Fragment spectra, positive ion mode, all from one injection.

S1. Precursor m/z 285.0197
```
92.0492|71 C6H6N+ from *c1ccc(N)cc1
108.0441|374 C6H6NO+
130.0164|33 C4H5ClN3+ from *Nc1ccc(Cl)nn1
156.0110|1000 C6H6NO2S+ from *S(=O)(=O)c1ccc(N)cc1
285.0198|164 C10H10ClN4O2S+ (precursor)
```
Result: [M+H]+, C10H9ClN4O2S, Nc1ccc(S(=O)(=O)Nc2ccc(Cl)nn2)cc1, Sulfachloropyridazine [level 2]. Belongs to Benzenoids / Benzene and substituted derivatives. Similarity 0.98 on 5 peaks. RT = 135 s

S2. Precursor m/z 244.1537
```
81.0699|33
88.0392|55 C3H6NO2+
93.0697|114 C7H9+
95.0854|153 C7H11+
96.0805|31
97.0646|39
97.1010|38
106.0497|96 C3H8NO3+
109.1009|167 C8H13+
112.0755|68 C6H10NO+
113.0958|388 C7H13O+
118.0496|333 C4H8NO3+
121.1009|1000 C9H13+
138.1274|249 C9H16N+
139.1114|318 C9H15O+
140.1066|75 C8H14NO+
154.1223|36
156.1380|109 C9H18NO+
164.1066|97 C10H14NO+
182.1172|876 C10H16NO2+
185.1645|32
200.1274|78 C10H18NO3+
226.1434|283 C12H20NO3+
227.1750|82
244.1535|331 C12H22NO4+ (precursor)
```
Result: The ion is C12H22NO4+. Confidence 1.00. RT = 139 s

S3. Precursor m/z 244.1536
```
82.0651|161 C5H8N+
88.0392|122 C3H6NO2+
93.0698|101 C7H9+
95.0852|112 C7H11+
98.0963|63 C6H12N+
99.0802|88 C6H11O+
106.0496|68 C3H8NO3+
109.1009|146 C8H13+
112.0754|144 C6H10NO+
112.1120|50 C7H14N+
113.0958|73 C7H13O+
114.0544|62 C5H8NO2+
118.0496|269 C4H8NO3+
121.1009|669 C9H13+
138.1275|519 C9H16N+
139.1114|201 C9H15O+
140.1068|129 C8H14NO+
154.1223|315 C9H16NO+
156.1380|200 C9H18NO+
158.0813|84 C7H12NO3+
164.1066|108 C10H14NO+
167.1066|51 C10H15O2+
182.0809|72 C9H12NO3+
182.1172|1000 C10H16NO2+
183.1012|60 C10H15O3+
191.1062|43 C12H15O2+
200.1277|493 C10H18NO3+
209.1172|48 C12H17O3+
216.1591|50 C11H22NO3+
226.1253|42
226.1443|176 C12H20NO3+
227.0814|50
227.1281|59 C12H19O4+
244.1531|410 C12H22NO4+ (precursor)
```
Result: The ion is C12H22NO4+. Confidence 1.00. RT = 145 s

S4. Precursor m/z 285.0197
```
86.0963|128
92.0491|39 C6H6N+ from *c1ccc(N)cc1
108.0441|320 C6H6NO+
130.0163|33 C4H5ClN3+ from *Nc1ccc(Cl)nn1
156.0110|1000 C6H6NO2S+ from *S(=O)(=O)c1ccc(N)cc1
175.1115|63
285.0202|166 C10H10ClN4O2S+ (precursor)
```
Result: Sulfachloropyridazine, C10H9ClN4O2S, [M+H]+, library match (level 2). SMILES Nc1ccc(S(=O)(=O)Nc2ccc(Cl)nn2)cc1. (Benzenoids > Benzene and substituted derivatives). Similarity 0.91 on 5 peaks. RT = 147 s

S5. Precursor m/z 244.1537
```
79.0542|45 C6H7+
88.0392|373 C3H6NO2+
93.0696|129 C7H9+
95.0854|197 C7H11+
97.1010|90 C7H13+
98.0961|72 C6H12N+
106.0497|137 C3H8NO3+
109.1009|172 C8H13+
118.0496|339 C4H8NO3+
121.1009|961 C9H13+
138.1275|453 C9H16N+
139.1114|313 C9H15O+
140.1070|138 C8H14NO+
154.1223|149 C9H16NO+
156.1381|180 C9H18NO+
164.1067|153 C10H14NO+
182.1171|1000 C10H16NO2+
191.1062|63 C12H15O2+
200.1277|262 C10H18NO3+
209.1169|73 C12H17O3+
226.1435|745 C12H20NO3+
227.1272|81 C12H19O4+
244.1536|643 C12H22NO4+ (precursor)
```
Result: The ion is C12H22NO4+. Confidence 1.00. RT = 151 s

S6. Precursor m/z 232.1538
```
109.1010|146 C8H13+
118.0497|32
126.1275|148 C8H16N+
127.1115|67 C8H15O+
142.1224|77 C8H16NO+
144.1380|34
170.1172|1000 C9H16NO2+
174.1122|32
232.1534|125 C11H22NO4+ (precursor)
```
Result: The ion is C11H22NO4+. Confidence 1.00. RT = 152 s

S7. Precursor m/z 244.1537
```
81.0699|72 C6H9+
88.0391|89 C3H6NO2+
93.0696|90 C7H9+
95.0852|194 C7H11+
97.0647|58 C6H9O+
97.1010|390 C7H13+
98.0600|90 C5H8NO+
98.0963|281 C6H12N+
106.0497|115 C3H8NO3+
109.1009|145 C8H13+
111.1167|145 C8H15+
112.0755|61 C6H10NO+
118.0498|188 C4H8NO3+
121.1010|768 C9H13+
123.1167|61 C9H15+
125.0957|52 C8H13O+
138.1275|750 C9H16N+
139.1114|396 C9H15O+
140.1066|127 C8H14NO+
142.0861|345 C7H12NO2+
154.1223|392 C9H16NO+
156.1281|36
156.1384|282 C9H18NO+
164.1069|84 C10H14NO+
182.1173|1000 C10H16NO2+
186.1121|896 C9H16NO3+
198.1485|53 C11H20NO2+
200.1278|501 C10H18NO3+
209.1170|31
216.0654|143
226.1433|300 C12H20NO3+
227.1276|49 C12H19O4+
244.1535|525 C12H22NO4+ (precursor)
```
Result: The ion is C12H22NO4+. Confidence 0.99. RT = 156 s

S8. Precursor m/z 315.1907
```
83.0855|102 C6H11+
86.0236|121 C3H4NO2+
97.1010|32
125.1322|141 C9H17+
140.0703|42 C7H10NO2+
166.1587|38
168.1381|49 C10H18NO+
210.1485|143 C12H20NO2+
227.1751|152 C12H23N2O2+
253.1541|1000 C13H21N2O3+
271.1645|67 C13H23N2O4+
```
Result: Likely formula C15H26N2O5 ([M+H]+, ion C15H27N2O5+). Confidence 0.98. RT = 158 s

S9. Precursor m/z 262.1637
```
98.0962|51 C6H12N+
111.1166|93 C8H15+
112.0755|44 C6H10NO+
112.1118|45 C7H14N+
118.0496|429 C4H8NO3+
154.1223|1000 C9H16NO+
156.1380|132 C9H18NO+
172.1328|233 C9H18NO2+
216.1591|800 C11H22NO3+
244.1537|259 C12H22NO4+
```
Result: Likely formula C12H23NO5 ([M+H]+, ion C12H24NO5+). Confidence 0.86. RT = 162 s

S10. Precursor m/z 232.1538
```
106.0497|34
109.1010|134 C8H13+
127.1114|1000 C8H15O+
170.1172|176 C9H16NO2+
```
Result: The ion is C11H22NO4+. Class: Carboxylic acids and derivatives. Confidence 0.99. RT = 164 s

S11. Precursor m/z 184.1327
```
81.0699|170 C6H9+
84.0808|26
88.0393|58 C3H6NO2+
95.0853|34 C7H11+
97.1010|762 C7H13+
98.0963|142 C6H12N+
100.0391|32 C4H6NO2+
114.1275|280 C7H16N+
121.1009|24
123.1166|255 C9H15+
128.0704|36 C6H10NO2+
140.1068|87 C8H14NO+
140.1430|185 C9H18N+
142.0860|115 C7H12NO2+
156.1380|62 C9H18NO+
157.1420|27
166.1221|27
184.1329|1000 C10H18NO2+ (precursor)
```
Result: The ion is C10H18NO2+. Confidence 1.00. RT = 165 s

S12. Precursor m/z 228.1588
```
81.0698|56 C6H9+
84.0807|161 C5H10N+
86.0964|55 C5H12N+
87.0995|41
88.0394|54 C3H6NO2+
96.0442|81 C5H6NO+
97.1010|261 C7H13+
98.0965|41 C6H12N+
110.0600|72 C6H8NO+
114.0548|30
116.0705|34
123.1165|151 C9H15+
128.0703|136 C6H10NO2+
138.1272|33
140.1431|440 C9H18N+
142.0860|125 C7H12NO2+
166.1224|452 C10H16NO+
184.1329|1000 C10H18NO2+
210.1485|42 C12H20NO2+
228.1592|793 C12H22NO3+ (precursor)
```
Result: The ion is C12H22NO3+. Confidence 0.99. RT = 167 s

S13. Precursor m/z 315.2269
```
113.0593|1000 C6H9O2+
131.0699|46 C6H11O3+
142.1586|46 C9H20N+
185.1642|217 C10H21N2O+
315.2268|354 C16H31N2O4+ (precursor)
```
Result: Likely formula C16H30N2O4 ([M+H]+, ion C16H31N2O4+). Confidence 0.95. RT = 167 s

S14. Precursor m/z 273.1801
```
88.0393|45 C3H6NO2+
98.0962|221 C6H12N+
112.0755|151 C6H10NO+
112.1118|51 C7H14N+
123.1165|37
126.0911|117 C7H12NO+
126.1275|78 C8H16N+
140.1431|47 C9H18N+
141.1268|71 C9H17O+
151.1116|48 C10H15O+
168.1380|1000 C10H18NO+
183.1488|49 C10H19N2O+
185.1644|112 C10H21N2O+
211.1437|58 C11H19N2O2+
212.1641|60 C12H22NO2+
229.1549|81 C11H21N2O3+
229.1902|102 C12H25N2O2+
255.1699|115 C13H23N2O3+
273.1801|298 C13H25N2O4+ (precursor)
```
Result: The ion is C13H25N2O4+. Confidence 1.00. RT = 168 s

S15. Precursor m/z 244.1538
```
93.0697|35
95.0853|33
97.1010|37
106.0498|37
107.0853|36
109.1010|87 C8H13+
112.1119|118 C7H14N+
114.0549|41 C5H8NO2+
121.1009|227 C9H13+
125.0958|50 C8H13O+
137.0960|53 C9H13O+
138.1274|604 C9H16N+
139.1115|106 C9H15O+
139.1309|822
154.1223|366 C9H16NO+
156.1017|274 C8H14NO2+
156.1380|96 C9H18NO+
164.1066|63 C10H14NO+
181.1221|41 C11H17O2+
182.1171|227 C10H16NO2+
200.1277|1000 C10H18NO3+
226.1620|33
244.1535|167 C12H22NO4+ (precursor)
```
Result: The ion is C12H22NO4+. Confidence 1.00. RT = 169 s

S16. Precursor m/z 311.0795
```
92.0492|44 C6H6N+ from *c1ccc(N)cc1
108.0441|276 C6H6NO+
127.0498|19 C5H7N2O2+
154.0607|26 C6H8N3O2+ from *Nc1cc(OC)nc(OC)n1
155.0685|39
156.0110|514 C6H6NO2S+ from *S(=O)(=O)c1ccc(N)cc1
156.0764|610 C6H10N3O2+ from *Nc1cc(OC)nc(OC)n1
173.0578|29
218.0226|104 C6H8N3O4S+ from *S(=O)(=O)Nc1cc(OC)nc(OC)n1
230.0791|31
245.1027|178 C12H13N4O2+
311.0797|1000 C12H15N4O4S+ (precursor)
```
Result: [M+H]+, C12H14N4O4S, c1cc(S(=O)(=O)Nc2cc(OC)nc(OC)n2)ccc1N, Sulfadimethoxine [level 2]. RT = 172 s

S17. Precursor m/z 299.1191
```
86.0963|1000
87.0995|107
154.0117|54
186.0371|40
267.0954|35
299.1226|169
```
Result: Not annotated. RT = 174 s

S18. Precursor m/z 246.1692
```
81.0699|32
123.1166|169 C9H15+
140.1431|75 C9H18N+
141.1271|1000 C9H17O+
166.1224|54 C10H16NO+
184.1329|332 C10H18NO2+
```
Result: The ion is C12H24NO4+. Confidence 1.00. RT = 174 s

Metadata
Organism: Homo sapiens
Instrument: Q Exactive
Study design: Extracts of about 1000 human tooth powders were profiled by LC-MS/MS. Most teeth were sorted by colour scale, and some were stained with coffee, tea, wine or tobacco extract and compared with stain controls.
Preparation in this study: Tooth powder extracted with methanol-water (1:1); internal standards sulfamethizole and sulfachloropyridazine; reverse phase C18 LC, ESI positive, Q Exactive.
Clinical group: no disease reported
Method: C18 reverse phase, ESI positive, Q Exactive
Extract: methanol-water (1:1)
Material: tooth powder
Dataset: phase2 1000 teeth
